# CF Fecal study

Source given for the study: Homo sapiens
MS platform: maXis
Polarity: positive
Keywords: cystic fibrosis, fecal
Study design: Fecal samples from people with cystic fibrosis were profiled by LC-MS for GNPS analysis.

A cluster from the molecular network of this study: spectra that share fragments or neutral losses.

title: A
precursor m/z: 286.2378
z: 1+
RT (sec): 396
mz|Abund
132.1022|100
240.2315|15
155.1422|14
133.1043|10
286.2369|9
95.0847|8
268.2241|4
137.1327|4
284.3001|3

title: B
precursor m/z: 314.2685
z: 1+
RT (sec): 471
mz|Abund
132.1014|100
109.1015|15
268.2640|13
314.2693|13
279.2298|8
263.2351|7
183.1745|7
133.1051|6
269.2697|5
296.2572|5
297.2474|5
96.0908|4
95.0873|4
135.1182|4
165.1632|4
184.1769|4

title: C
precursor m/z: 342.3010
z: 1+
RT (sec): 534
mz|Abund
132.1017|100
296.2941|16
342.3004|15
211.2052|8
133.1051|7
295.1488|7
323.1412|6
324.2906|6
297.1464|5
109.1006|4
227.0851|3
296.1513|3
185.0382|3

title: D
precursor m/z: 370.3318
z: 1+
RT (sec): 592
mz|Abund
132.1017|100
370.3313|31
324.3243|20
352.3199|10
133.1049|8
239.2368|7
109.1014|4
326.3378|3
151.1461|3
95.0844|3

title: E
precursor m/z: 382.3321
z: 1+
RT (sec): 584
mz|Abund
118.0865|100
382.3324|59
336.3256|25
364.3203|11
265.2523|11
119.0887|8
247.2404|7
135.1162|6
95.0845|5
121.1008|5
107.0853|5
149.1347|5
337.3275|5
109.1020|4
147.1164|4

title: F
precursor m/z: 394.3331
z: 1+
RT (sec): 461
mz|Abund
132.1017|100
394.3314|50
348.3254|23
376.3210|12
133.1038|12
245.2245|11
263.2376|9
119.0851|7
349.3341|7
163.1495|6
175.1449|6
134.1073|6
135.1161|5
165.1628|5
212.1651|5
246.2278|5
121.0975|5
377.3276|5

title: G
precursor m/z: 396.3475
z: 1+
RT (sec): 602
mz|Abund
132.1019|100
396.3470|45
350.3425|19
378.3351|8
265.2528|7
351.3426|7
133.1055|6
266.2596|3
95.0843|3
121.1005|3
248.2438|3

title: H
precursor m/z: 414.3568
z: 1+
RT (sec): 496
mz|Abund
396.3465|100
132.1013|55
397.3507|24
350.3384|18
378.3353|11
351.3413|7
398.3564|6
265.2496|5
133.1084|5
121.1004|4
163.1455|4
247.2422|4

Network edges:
G - D: 26.0157 (+C2H2)
D - A: 84.0941 (+C6H12)
D - B: 56.0633 (+C4H8)
D - C: 28.0309 (+C2H4)
G - E: 14.0154 (+CH2)
G - F: 2.0144 (+H2)
H - G: 18.0092 (+H2O)

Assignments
D: Formula C22H43NO3, ion [M+H]+. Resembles Leu-C16:0 (CCCCCCCCCCCCCCCC(=O)NC(CC(C)C)C(=O)O) but not peak for peak; possibly an isomer. Branching and double-bond position are not determined by this spectrum.
G: The ion is C24H46NO3+. Class: Carboxylic acids and derivatives.
A: Fragment formulas: 240.2315 C15H30NO+, 155.1422 C10H19O+, 132.1022 C6H14NO2+. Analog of Val-C10:0 (CCCCCCCCCC(=O)NC(C(=O)O)C(C)C); mass difference +14.0157, +CH2. Ion C16H32NO3+, neutral C16H31NO3. The link is tentative.
B: Likely formula C18H35NO3 ([M+H]+, ion C18H36NO3+). Class: Carboxylic acids and derivatives.
C: Assigned ions: 324.2906 C20H38NO2+, 296.2941 C19H38NO+, 211.2052 C14H27O+, 132.1017 C6H14NO2+. Likely formula C20H39NO3 ([M+H]+, ion C20H40NO3+). Class: Carboxylic acids and derivatives.
E: The ion is C23H44NO3+. Class: Carboxylic acids and derivatives.
F: Fragment formulas: 376.3210 C24H42NO2+, 348.3254 C23H42NO+, 245.2245 C18H29+, 132.1017 C6H14NO2+. The ion is C24H44NO3+. Class: Carboxylic acids and derivatives.
H: The ion is C24H48NO4+. Class: Carboxylic acids and derivatives.
